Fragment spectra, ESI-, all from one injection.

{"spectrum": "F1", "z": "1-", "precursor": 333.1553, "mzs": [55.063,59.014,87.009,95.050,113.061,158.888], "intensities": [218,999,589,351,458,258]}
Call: The ion is C15H25O8-. Estimated probability 0.95. Retention time: 18.1 min. Collision energy 30.
Fragment ions: 113.061 C6H9O2- | 95.050 C6H7O- | 87.009 C3H3O3- | 59.014 C2H3O2-

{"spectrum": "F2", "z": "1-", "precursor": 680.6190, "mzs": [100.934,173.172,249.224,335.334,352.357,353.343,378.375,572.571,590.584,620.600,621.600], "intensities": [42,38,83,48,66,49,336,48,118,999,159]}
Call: Ion C42H82NO5-, likely [M+CH3COO]- of C40H79NO3; structure open. Class: Sphingolipids. Estimated probability 0.99. Retention time: 18.1 min. Collision energy 30.
Fragment ions: 620.600 C40H78NO3- (loss of C2H4O2) | 378.375 C25H48NO- | 353.343 C23H45O2- | 352.357 C23H46NO-

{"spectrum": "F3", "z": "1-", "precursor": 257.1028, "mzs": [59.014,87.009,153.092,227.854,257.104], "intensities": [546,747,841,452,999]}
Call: The ion is C12H17O6-. Estimated probability 0.95. Retention time: 18.1 min. Collision energy 30.
Chance of each structure for C12H18O6 [M-H]-: bis(2-methylprop-2-enyl) 2,3-dihydroxybutanedioate, C=C(C)COC(=O)C(O)C(O)C(=O)OCC(=C)C 0.07 | 3,5-diacetyloxy-4-methylcyclohexane-1-carboxylic acid, CC(=O)OC1CC(C(=O)O)CC(OC(C)=O)C1C 0.05 | other 0.88
Fragment ions: 257.104 C12H17O6- (precursor) | 153.092 C9H13O2- (loss of C3H4O4) | 87.009 C3H3O3- (loss of C9H14O3) | 59.014 C2H3O2- (loss of C10H14O4)

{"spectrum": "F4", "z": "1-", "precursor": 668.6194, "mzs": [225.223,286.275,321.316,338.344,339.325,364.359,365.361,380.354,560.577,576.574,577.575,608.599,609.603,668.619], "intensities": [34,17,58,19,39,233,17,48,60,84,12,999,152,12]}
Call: The ion is C41H82NO5-. Class: Sphingolipids. Estimated probability 1.00. Retention time: 18.1 min. Collision energy 30.
Fragment ions: 668.619 C41H82NO5- (precursor) | 608.599 C39H78NO3- (loss of C2H4O2) | 576.574 C38H74NO2- (loss of C3H8O3) | 560.577 C38H74NO- (loss of C3H8O4) | 380.354 C24H46NO2- | 364.359 C24H46NO- | 321.316 C22H41O-

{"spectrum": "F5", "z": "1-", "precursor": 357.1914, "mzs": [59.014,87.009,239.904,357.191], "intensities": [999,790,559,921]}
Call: The ion is C18H29O7-. Estimated probability 0.93. Retention time: 18.1 min. Collision energy 30.
Fragment ions: 357.191 C18H29O7- (precursor) | 87.009 C3H3O3- | 59.014 C2H3O2-

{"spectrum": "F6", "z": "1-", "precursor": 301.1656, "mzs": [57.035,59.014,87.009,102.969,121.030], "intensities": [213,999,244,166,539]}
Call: The ion is C15H25O6-. Estimated probability 0.96. Retention time: 18.1 min. Collision energy 30.
Fragment ions: 121.030 C7H5O2- (loss of C8H20O4) | 87.009 C3H3O3- | 59.014 C2H3O2- | 57.035 C3H5O-

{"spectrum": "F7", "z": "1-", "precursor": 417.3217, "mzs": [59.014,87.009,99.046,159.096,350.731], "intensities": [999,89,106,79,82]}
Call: The ion is C23H45O6-. Estimated probability 0.97. Retention time: 18.1 min. Collision energy 30.
Fragment ions: 99.046 C5H7O2- | 87.009 C3H3O3- | 59.014 C2H3O2-

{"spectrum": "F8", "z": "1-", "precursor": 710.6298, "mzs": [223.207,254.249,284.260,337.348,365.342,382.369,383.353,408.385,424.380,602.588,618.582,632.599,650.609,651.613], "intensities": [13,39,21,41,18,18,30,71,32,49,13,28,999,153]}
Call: The ion is C43H84NO6-. Estimated probability 1.00. Retention time: 18.1 min. Collision energy 30.
Fragment ions: 650.609 C41H80NO4- (loss of C2H4O2) | 602.588 C40H76NO2- (loss of C3H8O4) | 408.385 C26H50NO2- | 337.348 C23H45O-

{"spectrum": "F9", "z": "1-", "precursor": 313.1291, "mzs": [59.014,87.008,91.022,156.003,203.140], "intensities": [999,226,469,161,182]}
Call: The ion is C15H21O7-. Another ion of the same compound would help confirm this. Estimated probability 0.93. Retention time: 18.2 min. Collision energy 30.
Fragment ions: 87.008 C3H3O3- | 59.014 C2H3O2-

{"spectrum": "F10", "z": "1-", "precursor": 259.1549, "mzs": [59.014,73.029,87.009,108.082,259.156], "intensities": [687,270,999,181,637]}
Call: The ion is C13H23O5-. Estimated probability 0.99. Retention time: 18.2 min. Collision energy 30.
Fragment ions: 259.156 C13H23O5- (precursor) | 87.009 C3H3O3- (loss of C10H20O2) | 73.029 C3H5O2- (loss of C10H18O3) | 59.014 C2H3O2-

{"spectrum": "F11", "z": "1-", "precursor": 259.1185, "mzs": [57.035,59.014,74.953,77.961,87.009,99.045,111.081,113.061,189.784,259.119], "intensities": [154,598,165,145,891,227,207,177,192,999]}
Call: The ion is C12H19O6-. Estimated probability 1.00. Retention time: 18.2 min. Collision energy 30.
Fragment ions: 259.119 C12H19O6- (precursor) | 113.061 C6H9O2- (loss of C6H10O4) | 111.081 C7H11O- (loss of C5H8O5) | 99.045 C5H7O2- (loss of C7H12O4) | 87.009 C3H3O3- (loss of C9H16O3) | 59.014 C2H3O2- | 57.035 C3H5O-

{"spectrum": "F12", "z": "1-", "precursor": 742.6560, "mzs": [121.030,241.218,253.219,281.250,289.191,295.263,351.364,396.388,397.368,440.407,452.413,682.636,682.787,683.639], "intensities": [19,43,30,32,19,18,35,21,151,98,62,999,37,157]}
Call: Lipid Cer 42:0;O4 (C42H85NO5, [M+CH3COO]-); chains and positions are not fixed. Estimated probability 0.99. Retention time: 18.2 min. Collision energy 30.
Fragment ions: 682.636 C42H84NO5- (loss of C2H4O2) | 397.368 C25H49O3-

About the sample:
Sample origin: Caenorhabditis elegans
MS platform: Thermo Orbitrap ID-X Tribrid
Preparation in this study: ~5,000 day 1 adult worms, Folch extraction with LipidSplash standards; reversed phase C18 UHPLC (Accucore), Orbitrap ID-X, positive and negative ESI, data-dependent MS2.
Material: whole worms (day 1 adults)
Medium: NGM plates with OP50, 51 mM NaCl
Genotype: osm-8(dr170) mutant
Method: negative mode lipidomics, C18
Time: day 1 adult
Study: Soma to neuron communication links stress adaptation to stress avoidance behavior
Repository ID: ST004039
